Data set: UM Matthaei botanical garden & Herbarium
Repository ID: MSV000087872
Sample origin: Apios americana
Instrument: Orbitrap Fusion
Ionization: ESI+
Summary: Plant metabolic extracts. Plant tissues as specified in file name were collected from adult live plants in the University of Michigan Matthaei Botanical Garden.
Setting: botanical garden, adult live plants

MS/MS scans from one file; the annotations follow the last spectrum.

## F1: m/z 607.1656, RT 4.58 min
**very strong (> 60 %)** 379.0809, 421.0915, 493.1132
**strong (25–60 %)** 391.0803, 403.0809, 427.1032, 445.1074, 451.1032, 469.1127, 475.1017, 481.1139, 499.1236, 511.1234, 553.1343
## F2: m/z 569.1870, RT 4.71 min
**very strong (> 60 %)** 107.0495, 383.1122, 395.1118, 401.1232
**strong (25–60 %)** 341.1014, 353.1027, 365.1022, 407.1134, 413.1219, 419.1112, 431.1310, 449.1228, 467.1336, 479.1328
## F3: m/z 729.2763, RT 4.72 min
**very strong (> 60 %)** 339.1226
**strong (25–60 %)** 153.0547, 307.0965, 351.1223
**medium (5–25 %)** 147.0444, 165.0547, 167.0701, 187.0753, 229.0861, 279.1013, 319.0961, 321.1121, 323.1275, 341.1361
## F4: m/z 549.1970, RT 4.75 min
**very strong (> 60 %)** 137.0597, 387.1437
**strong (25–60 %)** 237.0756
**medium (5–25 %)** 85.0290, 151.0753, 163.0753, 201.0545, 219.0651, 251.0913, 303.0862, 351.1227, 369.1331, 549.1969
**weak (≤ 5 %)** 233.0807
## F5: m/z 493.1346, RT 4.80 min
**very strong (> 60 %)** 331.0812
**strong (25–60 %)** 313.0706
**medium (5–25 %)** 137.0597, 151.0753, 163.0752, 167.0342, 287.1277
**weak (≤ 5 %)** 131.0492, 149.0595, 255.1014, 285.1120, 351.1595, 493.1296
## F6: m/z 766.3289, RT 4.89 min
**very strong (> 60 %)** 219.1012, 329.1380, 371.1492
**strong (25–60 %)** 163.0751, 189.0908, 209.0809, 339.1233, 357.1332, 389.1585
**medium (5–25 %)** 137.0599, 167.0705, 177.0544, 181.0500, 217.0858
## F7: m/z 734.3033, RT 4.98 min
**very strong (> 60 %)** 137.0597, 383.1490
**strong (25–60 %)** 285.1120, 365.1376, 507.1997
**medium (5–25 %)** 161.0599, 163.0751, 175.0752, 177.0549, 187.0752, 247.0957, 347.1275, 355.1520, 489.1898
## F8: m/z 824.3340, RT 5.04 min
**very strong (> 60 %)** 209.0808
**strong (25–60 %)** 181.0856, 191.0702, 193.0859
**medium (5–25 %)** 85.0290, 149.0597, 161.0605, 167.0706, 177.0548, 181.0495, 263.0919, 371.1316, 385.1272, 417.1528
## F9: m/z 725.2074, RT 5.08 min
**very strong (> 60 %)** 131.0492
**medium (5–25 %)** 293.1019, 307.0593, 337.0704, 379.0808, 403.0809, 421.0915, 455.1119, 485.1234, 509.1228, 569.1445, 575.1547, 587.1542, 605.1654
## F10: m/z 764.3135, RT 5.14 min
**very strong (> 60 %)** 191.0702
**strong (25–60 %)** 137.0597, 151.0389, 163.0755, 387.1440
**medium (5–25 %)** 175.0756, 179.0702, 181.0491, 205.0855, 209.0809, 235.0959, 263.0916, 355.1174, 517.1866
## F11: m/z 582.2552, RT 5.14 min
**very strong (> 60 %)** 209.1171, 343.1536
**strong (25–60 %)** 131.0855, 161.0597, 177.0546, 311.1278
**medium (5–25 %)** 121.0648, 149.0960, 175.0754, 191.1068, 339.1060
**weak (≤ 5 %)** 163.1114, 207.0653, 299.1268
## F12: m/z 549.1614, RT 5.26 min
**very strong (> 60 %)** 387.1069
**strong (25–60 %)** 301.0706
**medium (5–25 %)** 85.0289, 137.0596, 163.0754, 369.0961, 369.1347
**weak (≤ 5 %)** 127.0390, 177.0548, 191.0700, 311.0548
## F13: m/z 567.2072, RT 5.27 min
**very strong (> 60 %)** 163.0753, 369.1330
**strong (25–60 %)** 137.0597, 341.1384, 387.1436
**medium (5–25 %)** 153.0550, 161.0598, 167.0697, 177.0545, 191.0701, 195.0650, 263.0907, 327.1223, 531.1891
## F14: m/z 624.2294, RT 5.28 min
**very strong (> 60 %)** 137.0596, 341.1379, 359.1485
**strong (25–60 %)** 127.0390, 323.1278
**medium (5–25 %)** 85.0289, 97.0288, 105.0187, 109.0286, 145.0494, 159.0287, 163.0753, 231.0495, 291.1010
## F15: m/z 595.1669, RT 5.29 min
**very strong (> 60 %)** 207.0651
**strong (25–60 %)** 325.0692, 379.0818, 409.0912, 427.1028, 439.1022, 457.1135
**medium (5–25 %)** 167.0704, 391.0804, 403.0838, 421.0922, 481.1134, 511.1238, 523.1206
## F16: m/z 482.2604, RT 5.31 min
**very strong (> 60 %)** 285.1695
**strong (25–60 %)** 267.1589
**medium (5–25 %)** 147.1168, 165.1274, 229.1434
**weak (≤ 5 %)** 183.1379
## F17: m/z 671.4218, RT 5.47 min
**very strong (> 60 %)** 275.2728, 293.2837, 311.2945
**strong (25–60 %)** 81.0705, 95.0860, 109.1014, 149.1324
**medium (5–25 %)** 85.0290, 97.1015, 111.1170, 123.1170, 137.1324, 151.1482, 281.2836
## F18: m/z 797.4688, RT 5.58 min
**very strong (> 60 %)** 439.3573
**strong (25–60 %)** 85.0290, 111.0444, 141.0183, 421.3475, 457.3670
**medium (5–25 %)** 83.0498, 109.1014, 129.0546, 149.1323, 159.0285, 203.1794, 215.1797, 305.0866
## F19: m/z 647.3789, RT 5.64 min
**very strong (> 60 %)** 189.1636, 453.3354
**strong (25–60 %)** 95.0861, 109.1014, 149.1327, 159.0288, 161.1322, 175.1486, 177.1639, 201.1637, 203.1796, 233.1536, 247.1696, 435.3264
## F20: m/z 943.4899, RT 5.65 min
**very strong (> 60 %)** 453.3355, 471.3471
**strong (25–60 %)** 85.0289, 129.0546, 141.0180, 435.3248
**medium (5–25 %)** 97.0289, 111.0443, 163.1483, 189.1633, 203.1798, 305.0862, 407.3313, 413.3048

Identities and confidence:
F1 (607.1656): Likely formula C28H30O15 ([M+H]+, ion C28H31O15+).
Assigned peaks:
- 553.1343 = C28H25O12+ (3 H2O lost)
- 511.1234 = C26H23O11+ (C2H8O4 lost)
- 499.1236 = C25H23O11+ (C3H8O4 lost)
- 493.1132 = C26H21O10+ (C2H10O5 lost)
- 481.1139 = C25H21O10+ (C3H10O5 lost)
- 475.1017 = C26H19O9+ (C2H12O6 lost)
- 469.1127 = C24H21O10+ (C4H10O5 lost)
- 427.1032 = C22H19O9+ (C6H12O6 lost)
- 379.0809 = C21H15O7+
F2 (569.1870): Likely formula C26H32O14 ([M+H]+, ion C26H33O14+).
Assigned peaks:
- 479.1328 = C26H23O9+ (H10O5 lost)
- 467.1336 = C25H23O9+ (CH10O5 lost)
- 449.1228 = C25H21O8+ (CH12O6 lost)
- 419.1112 = C24H19O7+ (C2H14O7 lost)
- 407.1134 = C23H19O7+ (C3H14O7 lost)
- 401.1232 = C21H21O8+ (C5H12O6 lost)
- 341.1014 = C19H17O6+
- 107.0495 = C7H7O+
F3 (729.2763): The ion is C37H45O15+.
Assigned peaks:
- 351.1223 = C21H19O5+
- 339.1226 = C20H19O5+
- 323.1275 = C20H19O4+
- 321.1121 = C20H17O4+
- 319.0961 = C20H15O4+
- 307.0965 = C19H15O4+
- 279.1013 = C18H15O3+
- 229.0861 = C14H13O3+
- 187.0753 = C12H11O2+
- 167.0701 = C9H11O3+
- 165.0547 = C9H9O3+
- 153.0547 = C8H9O3+
- 147.0444 = C9H7O2+
F4 (549.1970): The ion is C27H33O12+.
Assigned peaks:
- 549.1969 = C27H33O12+ (precursor)
- 387.1437 = C21H23O7+ (C6H10O5 lost)
- 369.1331 = C21H21O6+ (C6H12O6 lost)
- 351.1227 = C21H19O5+ (C6H14O7 lost)
- 303.0862 = C16H15O6+
- 251.0913 = C13H15O5+
- 237.0756 = C12H13O5+
- 233.0807 = C13H13O4+
- 219.0651 = C12H11O4+
- 201.0545 = C12H9O3+
- 163.0753 = C10H11O2+
- 151.0753 = C9H11O2+
- 137.0597 = C8H9O2+
- 85.0290 = C4H5O2+
F5 (493.1346): The ion is C23H25O12+.
Assigned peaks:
- 493.1296 = C23H25O12+ (precursor)
- 331.0812 = C17H15O7+ (C6H10O5 lost)
- 313.0706 = C17H13O6+ (C6H12O6 lost)
- 287.1277 = C17H19O4+
- 167.0342 = C8H7O4+
- 163.0752 = C10H11O2+
- 151.0753 = C9H11O2+
- 137.0597 = C8H9O2+
F6 (766.3289): Likely formula C37H48O16 ([M+NH4]+, ion C37H52NO16+).
Assigned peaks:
- 389.1585 = C21H25O7+
- 371.1492 = C21H23O6+
- 357.1332 = C20H21O6+
- 339.1233 = C20H19O5+
- 329.1380 = C19H21O5+
- 219.1012 = C13H15O3+
- 217.0858 = C13H13O3+
- 209.0809 = C11H13O4+
- 189.0908 = C12H13O2+
- 181.0500 = C9H9O4+
- 177.0544 = C10H9O3+
- 167.0705 = C9H11O3+
- 163.0751 = C10H11O2+
- 137.0599 = C8H9O2+
F7 (734.3033): Likely formula C36H44O15 ([M+NH4]+, ion C36H48NO15+).
Assigned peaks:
- 507.1997 = C29H31O8+
- 383.1490 = C22H23O6+
- 365.1376 = C22H21O5+
- 347.1275 = C22H19O4+
- 285.1120 = C17H17O4+
- 247.0957 = C14H15O4+
- 187.0752 = C12H11O2+
- 177.0549 = C10H9O3+
- 175.0752 = C11H11O2+
- 163.0751 = C10H11O2+
- 161.0599 = C10H9O2+
- 137.0597 = C8H9O2+
F8 (824.3340): Likely formula C39H50O18 ([M+NH4]+, ion C39H54NO18+).
Assigned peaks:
- 417.1528 = C22H25O8+
- 385.1272 = C21H21O7+
- 263.0919 = C14H15O5+
- 209.0808 = C11H13O4+
- 193.0859 = C11H13O3+
- 191.0702 = C11H11O3+
- 181.0856 = C10H13O3+
- 181.0495 = C9H9O4+
- 177.0548 = C10H9O3+
- 167.0706 = C9H11O3+
- 161.0605 = C10H9O2+
- 149.0597 = C9H9O2+
- 85.0290 = C4H5O2+
Ranked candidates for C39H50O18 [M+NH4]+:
- COc1cc(C2OCC3C(c4cc(OC)c(OC(CO)C(O)c5cc(OC)c(OC6OC(CO)C(O)C(O)C6O)c(OC)c5)c(OC)c4)OCC23)cc(OC)c1O 0.09
- COc1cc(C(O)C(CO)Oc2c(OC)cc(C3OCC4C(c5cc(OC)c(OC6OC(CO)C(O)C(O)C6O)c(OC)c5)OCC34)cc2OC)cc(OC)c1O 0.07
- something else 0.84
F9 (725.2074): Likely formula C36H36O16 ([M+H]+, ion C36H37O16+). Class: Flavonoids.
Assigned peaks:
- 605.1654 = C32H29O12+ (C4H8O4 lost)
- 587.1542 = C32H27O11+ (C4H10O5 lost)
- 575.1547 = C31H27O11+ (C5H10O5 lost)
- 485.1234 = C28H21O8+
- 455.1119 = C27H19O7+
- 421.0915 = C23H17O8+
- 403.0809 = C23H15O7+
- 379.0808 = C21H15O7+
- 337.0704 = C19H13O6+
- 307.0593 = C18H11O5+
- 293.1019 = C15H17O6+
- 131.0492 = C9H7O+
Ranked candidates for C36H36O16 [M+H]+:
- O=C(C=Cc1ccccc1)OC1C(c2c(O)c(C3OC(CO)C(O)C(O)C3O)c(O)c3c(=O)cc(-c4ccc(O)cc4)oc23)OC(CO)C(O)C1O (in silico) 0.09
- O=C(C=Cc1ccccc1)OC1C(c2c(O)c(C3OC(CO)C(O)C(O)C3O)c3oc(-c4ccc(O)cc4)cc(=O)c3c2O)OC(CO)C(O)C1O (in silico) 0.05
- something else 0.86
F10 (764.3135): Likely formula C37H46O16 ([M+NH4]+, ion C37H50NO16+).
Assigned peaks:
- 387.1440 = C21H23O7+
- 355.1174 = C20H19O6+
- 263.0916 = C14H15O5+
- 235.0959 = C13H15O4+
- 209.0809 = C11H13O4+
- 205.0855 = C12H13O3+
- 191.0702 = C11H11O3+
- 181.0491 = C9H9O4+
- 179.0702 = C10H11O3+
- 175.0756 = C11H11O2+
- 163.0755 = C10H11O2+
- 151.0389 = C8H7O3+
- 137.0597 = C8H9O2+
F11 (582.2552): Likely formula C28H36O12 ([M+NH4]+, ion C28H40NO12+).
Assigned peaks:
- 343.1536 = C20H23O5+
- 339.1060 = C16H19O8+
- 311.1278 = C19H19O4+
- 209.1171 = C12H17O3+
- 191.1068 = C12H15O2+
- 177.0546 = C10H9O3+
- 175.0754 = C11H11O2+
- 163.1114 = C11H15O+
- 161.0597 = C10H9O2+
- 149.0960 = C10H13O+
- 131.0855 = C10H11+
- 121.0648 = C8H9O+
F12 (549.1614): Likely formula C26H28O13 ([M+H]+, ion C26H29O13+).
Assigned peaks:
- 387.1069 = C20H19O8+ (C6H10O5 lost)
- 369.1347 = C21H21O6+ (C5H8O7 lost)
- 369.0961 = C20H17O7+ (C6H12O6 lost)
- 301.0706 = C16H13O6+
- 163.0754 = C10H11O2+
- 137.0596 = C8H9O2+
- 85.0289 = C4H5O2+
F13 (567.2072): Likely formula C27H34O13 ([M+H]+, ion C27H35O13+).
Assigned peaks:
- 531.1891 = C27H31O11+ (2 H2O lost)
- 387.1436 = C21H23O7+ (C6H12O6 lost)
- 369.1330 = C21H21O6+ (C6H14O7 lost)
- 341.1384 = C20H21O5+
- 327.1223 = C19H19O5+
- 263.0907 = C14H15O5+
- 195.0650 = C10H11O4+
- 191.0701 = C11H11O3+
- 177.0545 = C10H9O3+
- 167.0697 = C9H11O3+
- 163.0753 = C10H11O2+
- 161.0598 = C10H9O2+
- 153.0550 = C8H9O3+
- 137.0597 = C8H9O2+
F14 (624.2294): Likely formula C29H34O14 ([M+NH4]+, ion C29H38NO14+). Class: Lignan glycosides.
Assigned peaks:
- 359.1485 = C20H23O6+
- 341.1379 = C20H21O5+
- 323.1278 = C20H19O4+
- 291.1010 = C19H15O3+
- 231.0495 = C9H11O7+
- 163.0753 = C10H11O2+
- 159.0287 = C6H7O5+
- 145.0494 = C6H9O4+
- 137.0596 = C8H9O2+
- 127.0390 = C6H7O3+
- 109.0286 = C6H5O2+
- 105.0187 = C3H5O4+
- 97.0288 = C5H5O2+
- 85.0289 = C4H5O2+
F15 (595.1669): The ion is C27H31O15+.
Assigned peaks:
- 511.1238 = C26H23O11+ (CH8O4 lost)
- 481.1134 = C25H21O10+ (C2H10O5 lost)
- 457.1135 = C23H21O10+ (C4H10O5 lost)
- 427.1028 = C22H19O9+ (C5H12O6 lost)
- 207.0651 = C11H11O4+
- 167.0704 = C9H11O3+
F16 (482.2604): Likely formula C21H36O11 ([M+NH4]+, ion C21H40NO11+).
Assigned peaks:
- 285.1695 = C15H25O5+ (C6H15NO6 lost)
- 229.1434 = C12H21O4+
- 165.1274 = C11H17O+
- 147.1168 = C11H15+
F17 (671.4218): Likely formula C32H62O14 ([M+H]+, ion C32H63O14+).
Assigned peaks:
- 311.2945 = C20H39O2+
- 293.2837 = C20H37O+
- 281.2836 = C19H37O+
- 275.2728 = C20H35+
- 151.1482 = C11H19+
- 149.1324 = C11H17+
- 137.1324 = C10H17+
- 123.1170 = C9H15+
- 111.1170 = C8H15+
- 109.1014 = C8H13+
- 97.1015 = C7H13+
- 95.0860 = C7H11+
- 85.0290 = C4H5O2+
- 81.0705 = C6H9+
F18 (797.4688): Likely formula C42H68O14 ([M+H]+, ion C42H69O14+). Class: Prenol lipids.
Assigned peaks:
- 457.3670 = C30H49O3+
- 439.3573 = C30H47O2+
- 421.3475 = C30H45O+
- 305.0866 = C12H17O9+
- 215.1797 = C16H23+
- 203.1794 = C15H23+
- 159.0285 = C6H7O5+
- 149.1323 = C11H17+
- 141.0183 = C6H5O4+
- 129.0546 = C6H9O3+
- 111.0444 = C6H7O2+
- 109.1014 = C8H13+
- 85.0290 = C4H5O2+
- 83.0498 = C5H7O+
F19 (647.3789): The ion is C36H55O10+.
Assigned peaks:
- 453.3354 = C30H45O3+ (C6H10O7 lost)
- 435.3264 = C30H43O2+
- 247.1696 = C16H23O2+
- 233.1536 = C15H21O2+
- 203.1796 = C15H23+
- 201.1637 = C15H21+
- 189.1636 = C14H21+
- 177.1639 = C13H21+
- 175.1486 = C13H19+
- 161.1322 = C12H17+
- 159.0288 = C6H7O5+
- 149.1327 = C11H17+
- 109.1014 = C8H13+
- 95.0861 = C7H11+
F20 (943.4899): The ion is C47H75O19+.
Assigned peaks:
- 471.3471 = C30H47O4+
- 453.3355 = C30H45O3+
- 435.3248 = C30H43O2+
- 413.3048 = C27H41O3+
- 407.3313 = C29H43O+
- 305.0862 = C12H17O9+
- 203.1798 = C15H23+
- 189.1633 = C14H21+
- 163.1483 = C12H19+
- 141.0180 = C6H5O4+
- 129.0546 = C6H9O3+
- 111.0443 = C6H7O2+
- 97.0289 = C5H5O2+
- 85.0289 = C4H5O2+
